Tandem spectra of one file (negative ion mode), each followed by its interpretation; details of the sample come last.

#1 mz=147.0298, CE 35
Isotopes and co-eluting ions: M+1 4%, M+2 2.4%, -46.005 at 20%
> [129.0190, 100] "C5H5O4- (H2O lost)"
> [78.9588, 76]
> [57.0343, 63] "C3H5O- (C2H2O4 lost)"
> [85.0292, 51] "C4H5O2- (CH2O3 lost)"
> [101.0240, 45] "C4H5O3- (CH2O2 lost)"
> [110.9849, 40]
> [103.0397, 32] "C4H7O3- (CO2 lost)"
> [147.0296, 18] "C5H7O5- (precursor)"
> [89.0242, 11] "C3H5O3- (C2H2O2 lost)"
> [61.9880, 11]
> [59.0136, 9] "C2H3O2- (C3H4O3 lost)"
> [76.9443, 8]
> [122.0760, 7]
Call: The ion is C5H7O5-. Observed at 98 s.

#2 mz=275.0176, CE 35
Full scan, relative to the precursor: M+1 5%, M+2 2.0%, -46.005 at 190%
> [96.9693, 100] "H2O4P-"
> [78.9587, 99] "O3P-"
> [275.0172, 14] "C6H12O10P- (precursor)"
> [99.0086, 8] "C4H3O3-"
> [149.9898, 7]
> [149.9815, 6]
> [129.0192, 6] "C5H5O4-"
> [71.0136, 6] "C3H3O2-"
> [149.9993, 6]
> [177.0401, 5] "C6H9O6- (H3PO4 lost)"
> [75.0086, 5] "C2H3O3-"
> [149.9710, 5]
> [170.8932, 5]
> [185.8844, 4]
> [149.9628, 4]
> [257.0067, 4]
> [240.0191, 4]
> [58.9036, 3]
Call: The ion is C6H12O10P-. Observed at 100 s.

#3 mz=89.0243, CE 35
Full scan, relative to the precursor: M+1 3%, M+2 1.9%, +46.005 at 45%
> [89.0241, 100] "C3H5O3- (precursor)"
> [71.0136, 5] "C3H3O2- (H2O lost)"
> [60.9928, 3] "CHO3- (C2H4 lost)"
> [87.0084, 2]
> [60.0034, 1]
> [54.0045, 1]
Call: The ion is C3H5O3-. Observed at 101 s.

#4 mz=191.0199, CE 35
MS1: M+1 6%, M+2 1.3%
> [111.0084, 100] "C5H3O3- (CH4O4 lost)"
> [87.0084, 58] "C3H3O3-"
> [85.0292, 30] "C4H5O2-"
> [57.0343, 8] "C3H5O-"
> [67.0186, 5] "C4H3O-"
> [191.0194, 4] "C6H7O7- (precursor)"
> [129.0190, 4] "C5H5O4- (CH2O3 lost)"
Call: C6H8O7, seen as [M-H]-. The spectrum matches Citric acid, O=C(O)CC(O)(CC(=O)O)C(=O)O (MSI level 2). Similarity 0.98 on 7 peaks. Observed at 101 s.

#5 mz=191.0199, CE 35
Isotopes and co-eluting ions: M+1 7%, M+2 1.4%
> [111.0085, 100] "C5H3O3- (CH4O4 lost)"
> [87.0085, 56] "C3H3O3-"
> [85.0292, 33] "C4H5O2-"
> [191.0194, 7] "C6H7O7- (precursor)"
> [67.0186, 6] "C4H3O-"
> [129.0190, 4] "C5H5O4- (CH2O3 lost)"
> [57.0343, 4] "C3H5O-"
Call: Citric acid, C6H8O7, [M-H]-, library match (level 2). SMILES O=C(O)C(O)(CC(=O)O)CC(=O)O. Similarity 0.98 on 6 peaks. Observed at 106 s.

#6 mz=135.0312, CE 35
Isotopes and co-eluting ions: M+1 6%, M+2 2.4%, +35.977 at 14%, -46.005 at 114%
> [92.0251, 100] "C4H2N3- (HNCO lost)"
> [135.0309, 63] "C5H3N4O- (precursor)"
> [89.0241, 28]
> [65.0142, 24] "C3HN2- (C2H2N2O lost)"
> [96.9694, 9]
> [78.9588, 9]
> [66.0095, 8]
> [99.9256, 6]
> [75.0085, 3]
> [133.0152, 2]
Call: Tentative: Hypoxanthine (C5H4N4O, [M-H]-), O=c1nc[nH]c2nc[nH]c12, or a close isomer. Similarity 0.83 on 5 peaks. Observed at 107 s.

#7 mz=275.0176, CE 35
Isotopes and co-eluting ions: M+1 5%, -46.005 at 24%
> [96.9693, 100] "H2O4P- dihydrogen phosphate"
> [78.9587, 93] "O3P- metaphosphate"
> [142.9659, 11]
> [275.0168, 11] "C6H12O10P- (precursor)"
> [71.0136, 10] "C3H3O2-"
> [99.0085, 9] "C4H3O3-"
> [170.9606, 6]
> [177.0402, 6] "C6H9O6- from *CC(O)C(O)C(O)C(O)C(=O)O"
> [71.9149, 4]
> [257.0064, 4]
> [92.0318, 4]
> [185.8843, 4]
> [101.9407, 4]
> [59.0136, 3] "C2H3O2- acetate or sugar cross-ring ion"
> [89.0240, 3] "C3H5O3-"
> [120.1560, 3]
Call: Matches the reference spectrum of 6-phosphogluconic acid. Formula C6H13O10P, ion [M-H]-, structure O=C(O)C(O)C(O)C(O)C(O)COP(=O)(O)O. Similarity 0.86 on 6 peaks. Observed at 111 s.

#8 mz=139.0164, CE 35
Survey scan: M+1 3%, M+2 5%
> [78.9587, 100] "O3P- (C3H8O lost)"
> [80.9744, 3]
Call: Ion C3H8O4P-, likely [M-H]- of C3H9O4P; structure open. Observed at 112 s.
Structure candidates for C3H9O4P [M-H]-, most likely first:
  Isopropyl dihydrogen phosphate, CC(C)OP(=O)(O)O 0.42
  ethyl methyl hydrogen phosphate, CCOP(=O)(O)OC 0.05
  propyl dihydrogen phosphate, CCCOP(=O)(O)O 0.03
  none of these 0.50

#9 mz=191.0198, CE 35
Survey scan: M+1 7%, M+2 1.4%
> [111.0085, 100] "C5H3O3- (CH4O4 lost)"
> [87.0085, 56] "C3H3O3-"
> [85.0292, 31] "C4H5O2-"
> [191.0195, 7] "C6H7O7- (precursor)"
> [67.0186, 6] "C4H3O-"
> [129.0190, 4] "C5H5O4- (CH2O3 lost)"
> [61.9881, 3]
> [57.0343, 2] "C3H5O-"
Call: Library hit: Citric acid; C6H8O7; [M-H]-; OC(CC(=O)O)(CC(=O)O)C(=O)O. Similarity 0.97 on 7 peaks. Observed at 113 s.

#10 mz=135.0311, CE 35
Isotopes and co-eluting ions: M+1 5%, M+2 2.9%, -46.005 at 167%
> [92.0251, 100] "C4H2N3- (HNCO lost)"
> [135.0309, 62] "C5H3N4O- (precursor)"
> [89.0241, 43]
> [65.0142, 24] "C3HN2- (C2H2N2O lost)"
> [66.0095, 9]
> [75.0085, 7]
> [99.9254, 5]
> [106.0283, 2]
> [96.9693, 2]
> [133.0154, 2]
Call: The ion is C5H3N4O-. Observed at 117 s.

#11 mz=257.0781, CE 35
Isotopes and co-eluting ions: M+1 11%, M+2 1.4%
> [128.0350, 100] "C5H6NO3-"
> [221.8423, 7]
> [219.8453, 3]
Call: The ion is C10H13N2O6-. Observed at 120 s.

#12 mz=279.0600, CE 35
> [128.0350, 100] "C5H6NO3-"
> [243.0619, 15] "C9H11N2O6- (CHNa lost)"
> [147.9380, 12]
> [111.0197, 9] "C4H3N2O2-"
> [110.0244, 8] "C5H4NO2-"
> [151.0259, 4]
> [279.0598, 4] "C10H12N2NaO6- (precursor)"
> [200.0559, 3]
> [82.0296, 3]
> [105.9275, 3]
Call: The ion is C10H12N2NaO6-. Another ion of the same compound would help confirm this. Observed at 121 s.

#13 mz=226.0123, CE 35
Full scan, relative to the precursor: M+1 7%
> [96.9693, 100] "H2O4P-"
> [78.9587, 60] "O3P-"
> [91.9118, 15]
> [96.9597, 14]
> [128.0350, 12] "C5H6NO3- (H3PO4 lost)"
> [135.9017, 10]
> [180.0671, 3]
> [136.9090, 2]
> [77.9979, 2]
Call: Ion C5H9NO7P-, likely [M-H]- of C5H10NO7P; structure open. Class: Carboxylic acids and derivatives. Observed at 121 s.
Structure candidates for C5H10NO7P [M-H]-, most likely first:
  gamma-Glutamyl phosphate, NC(CCC(=O)OP(=O)(O)O)C(=O)O 0.29
  none of these 0.71

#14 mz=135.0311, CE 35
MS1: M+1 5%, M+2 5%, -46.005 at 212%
> [92.0251, 100] "C4H2N3- (HNCO lost)"
> [89.0241, 81]
> [135.0309, 59] "C5H3N4O- (precursor)"
> [65.0143, 23] "C3HN2- (C2H2N2O lost)"
> [75.0085, 11]
> [99.9256, 9]
> [66.0094, 8]
Call: The ion is C5H3N4O-. Observed at 122 s.

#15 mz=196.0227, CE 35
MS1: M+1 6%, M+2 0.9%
> [128.0350, 100] "C5H6NO3- (CHNaO2 lost)"
> [160.8418, 3]
Call: The ion is C6H7NNaO5-. Class: Carboxylic acids and derivatives. Another ion of the same compound would help confirm this. Observed at 122 s.

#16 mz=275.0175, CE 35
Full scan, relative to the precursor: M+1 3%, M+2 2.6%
> [96.9693, 100] "H2O4P-"
> [78.9587, 92] "O3P-"
> [142.9659, 14]
> [170.9610, 14]
> [275.0174, 10] "C6H12O10P- (precursor)"
> [71.0135, 7] "C3H3O2-"
> [184.9768, 7]
> [99.0085, 7] "C4H3O3-"
> [101.9405, 7]
> [149.9882, 7]
> [185.8843, 7]
> [129.0189, 6] "C5H5O4-"
> [160.9769, 5]
> [145.9306, 5]
> [177.0405, 5] "C6H9O6- (H3PO4 lost)"
> [149.9981, 4]
> [257.0064, 4] "C6H10O9P- (H2O lost)"
> [149.9805, 4]
Call: Ion C6H12O10P-, likely [M-H]- of C6H13O10P; structure open. Observed at 123 s.
Structure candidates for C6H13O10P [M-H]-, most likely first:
  6-phosphogluconic acid, O=C(O)C(O)C(O)C(O)C(O)COP(=O)(O)O 0.30
  2-Carboxyarabinitol 5-phosphate, O=C(O)C(O)(CO)C(O)C(O)COP(=O)(O)O 0.08
  2,3,4,6-tetrahydroxy-5-phosphonooxyhexanoic acid, O=C(O)C(O)C(O)C(O)C(CO)OP(=O)(O)O 0.05
  3,4,5,6-tetrahydroxy-2-phosphonooxyhexanoic acid, O=C(O)C(OP(=O)(O)O)C(O)C(O)C(O)CO 0.04
  none of these 0.53

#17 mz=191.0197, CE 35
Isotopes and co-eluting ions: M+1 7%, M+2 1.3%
> [111.0085, 100] "C5H3O3- (CH4O4 lost)"
> [87.0085, 56] "C3H3O3-"
> [85.0292, 32] "C4H5O2-"
> [191.0195, 7] "C6H7O7- (precursor)"
> [67.0186, 6] "C4H3O-"
> [61.9881, 5]
> [129.0190, 4] "C5H5O4- (CH2O3 lost)"
> [57.0343, 4] "C3H5O-"
Call: [M-H]- of Citric acid (C6H8O7); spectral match. O=C(O)CC(O)(CC(=O)O)C(=O)O. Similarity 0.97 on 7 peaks. Observed at 124 s.

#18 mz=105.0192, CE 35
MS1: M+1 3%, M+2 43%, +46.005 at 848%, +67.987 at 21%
> [105.0191, 100] "C3H5O4- (precursor)"
> [75.0085, 82] "C2H3O3- (CH2O lost)"
> [59.0136, 60] "C2H3O2- (CH2O2 lost)"
> [72.9929, 25] "C2HO3- (CH4O lost)"
> [89.9935, 20]
Call: The ion is C3H5O4-. Observed at 125 s.

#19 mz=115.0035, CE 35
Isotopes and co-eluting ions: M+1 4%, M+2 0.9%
> [71.0135, 100] "C3H3O2- (CO2 lost)"
> [97.9311, 50]
> [54.9304, 7]
> [73.8939, 7]
Call: The ion is C4H3O4-. May be an in-source fragment. Observed at 126 s.

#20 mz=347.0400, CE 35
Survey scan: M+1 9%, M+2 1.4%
> [78.9587, 100] "O3P- metaphosphate"
> [96.9693, 33] "H2O4P- dihydrogen phosphate"
> [347.0401, 17] "C10H12N4O8P- (precursor)"
> [135.0309, 14] "C5H3N4O- from *n1cnc2c(=O)[nH]cnc21"
> [128.0350, 11]
> [211.0014, 4]
> [92.0252, 3] "C4H2N3-"
> [180.8957, 2]
> [81.1074, 2]
> [245.3074, 2]
> [168.0107, 2]
Call: Level 2: Inosine-5'-monophosphate | C10H13N4O8P | [M-H]- | O=c1[nH]cnc2c1ncn2C1OC(COP(=O)(O)O)C(O)C1O. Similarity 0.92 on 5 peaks. Observed at 126 s.

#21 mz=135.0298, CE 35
> [89.0241, 100] "C3H5O3- (CH2O2 lost)"
> [75.0085, 16] "C2H3O3- (C2H4O2 lost)"
> [92.0251, 15]
> [135.0308, 10] "C4H7O5- (precursor)"
> [99.9256, 4]
> [65.0142, 3]
> [71.0136, 2]
Call: The ion is C4H7O5-. Observed at 127 s.

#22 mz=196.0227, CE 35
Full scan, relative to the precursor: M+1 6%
> [128.0350, 100] "C5H6NO3- (CHNaO2 lost)"
Call: The ion is C6H7NNaO5-. Another ion of the same compound would help confirm this. Observed at 128 s.

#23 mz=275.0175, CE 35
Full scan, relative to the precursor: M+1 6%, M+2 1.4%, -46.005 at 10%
> [96.9693, 100] "H2O4P-"
> [78.9587, 84] "O3P-"
> [142.9660, 11]
> [170.9609, 11]
> [275.0173, 9] "C6H12O10P- (precursor)"
> [177.0402, 7] "C6H9O6- (H3PO4 lost)"
> [101.9409, 7]
> [99.0086, 6] "C4H3O3-"
> [61.9882, 5]
> [71.0136, 5] "C3H3O2-"
> [59.0136, 4]
> [257.0061, 4] "C6H10O9P- (H2O lost)"
> [184.9761, 4]
> [160.9769, 3]
> [160.1479, 3]
> [208.8471, 3]
> [145.8669, 3]
> [73.8816, 3]
Call: Tentative: 6-phosphogluconic acid (C6H13O10P, [M-H]-), O=C(O)C(O)C(O)C(O)C(O)COP(=O)(O)O, or a close isomer. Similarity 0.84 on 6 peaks. Observed at 128 s.

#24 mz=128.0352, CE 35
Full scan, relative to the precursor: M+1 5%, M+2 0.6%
> [128.0350, 100] "C5H6NO3- (precursor)"
> [84.0452, 4] "C4H6NO- (CO2 lost)"
> [82.0296, 2] "C4H4NO- (CH2O2 lost)"
> [89.9880, 1]
> [95.8592, 1]
> [62.0185, 1]
> [60.0627, 1]
Call: The ion is C5H6NO3-. Observed at 129 s.

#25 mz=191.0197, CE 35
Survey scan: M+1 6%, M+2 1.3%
> [111.0084, 100] "C5H3O3- (CH4O4 lost)"
> [87.0085, 57] "C3H3O3-"
> [85.0292, 33] "C4H5O2-"
> [67.0187, 7] "C4H3O-"
> [57.0343, 6] "C3H5O-"
> [191.0194, 6] "C6H7O7- (precursor)"
> [129.0190, 5] "C5H5O4- (CH2O3 lost)"
> [102.9485, 4]
> [61.9881, 3]
Call: Putatively Citric acid (C6H8O7, [M-H]-): OC(CC(=O)O)(CC(=O)O)C(=O)O. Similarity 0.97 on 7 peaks. Observed at 129 s.

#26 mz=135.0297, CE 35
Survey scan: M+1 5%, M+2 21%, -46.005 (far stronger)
> [89.0241, 100] "C3H5O3- (CH2O2 lost)"
> [75.0085, 14] "C2H3O3- (C2H4O2 lost)"
> [135.0304, 9] "C4H7O5- (precursor)"
> [92.0251, 6]
> [65.0142, 3]
> [87.0085, 3]
Call: The ion is C4H7O5-. Observed at 131 s.

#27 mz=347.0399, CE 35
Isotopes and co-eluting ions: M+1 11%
> [78.9587, 100] "O3P- metaphosphate"
> [96.9693, 36] "H2O4P- dihydrogen phosphate"
> [135.0310, 18] "C5H3N4O- from *n1cnc2c(=O)[nH]cnc21"
> [347.0393, 18] "C10H12N4O8P- (precursor)"
> [128.0351, 6]
> [150.9796, 4] "C3H4O5P-"
> [211.0009, 3] "C5H8O7P- from *C1OC(COP(=O)(O)O)C(O)C1O"
> [228.2633, 2]
> [330.7264, 2]
> [320.9449, 2]
> [312.2302, 2]
> [319.7170, 2]
> [114.9107, 2]
Call: [M-H]- of Inosine-5'-monophosphate (C10H13N4O8P); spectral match. n1(C2OC(COP(=O)(O)O)C(O)C2O)cnc2c(=O)[nH]cnc21. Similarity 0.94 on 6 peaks. Observed at 132 s.

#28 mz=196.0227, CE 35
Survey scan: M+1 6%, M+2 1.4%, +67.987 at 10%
> [128.0350, 100] "C5H6NO3- (CHNaO2 lost)"
Call: The ion is C6H7NNaO5-. Class: Carboxylic acids and derivatives. Another ion of the same compound would help confirm this. Observed at 133 s.

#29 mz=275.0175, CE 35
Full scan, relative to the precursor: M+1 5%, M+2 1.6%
> [96.9693, 100] "H2O4P-"
> [78.9587, 90] "O3P-"
> [170.9610, 13]
> [142.9661, 13]
> [275.0174, 11] "C6H12O10P- (precursor)"
> [71.0136, 9] "C3H3O2-"
> [145.9304, 9]
> [101.9408, 8]
> [99.0085, 7] "C4H3O3-"
> [129.0191, 6] "C5H5O4-"
> [75.0086, 6] "C2H3O3-"
> [177.0404, 5] "C6H9O6- (H3PO4 lost)"
> [81.8910, 4]
> [178.9538, 4]
> [123.9904, 4]
> [200.0327, 4]
> [179.1757, 4]
> [158.9410, 4]
Call: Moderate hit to 6-phosphogluconic acid, O=C(O)C(O)C(O)C(O)C(O)COP(=O)(O)O; C6H13O10P as [M-H]-. The formula is firmer than the structure. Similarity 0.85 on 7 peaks. Observed at 133 s.

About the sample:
Sample origin: Homo sapiens
Instrument: Thermo Fusion Tribrid Orbitrap
Run details: material: colon biopsy; treatment: before FMT-AID; clinical group: ulcerative colitis; chromatography: Reversed phase; ACQUITY UPLC CSH C18 (100 x 1 mm, 1.7 um); factor: Pre-FMT; sample source: Biopsy
Title: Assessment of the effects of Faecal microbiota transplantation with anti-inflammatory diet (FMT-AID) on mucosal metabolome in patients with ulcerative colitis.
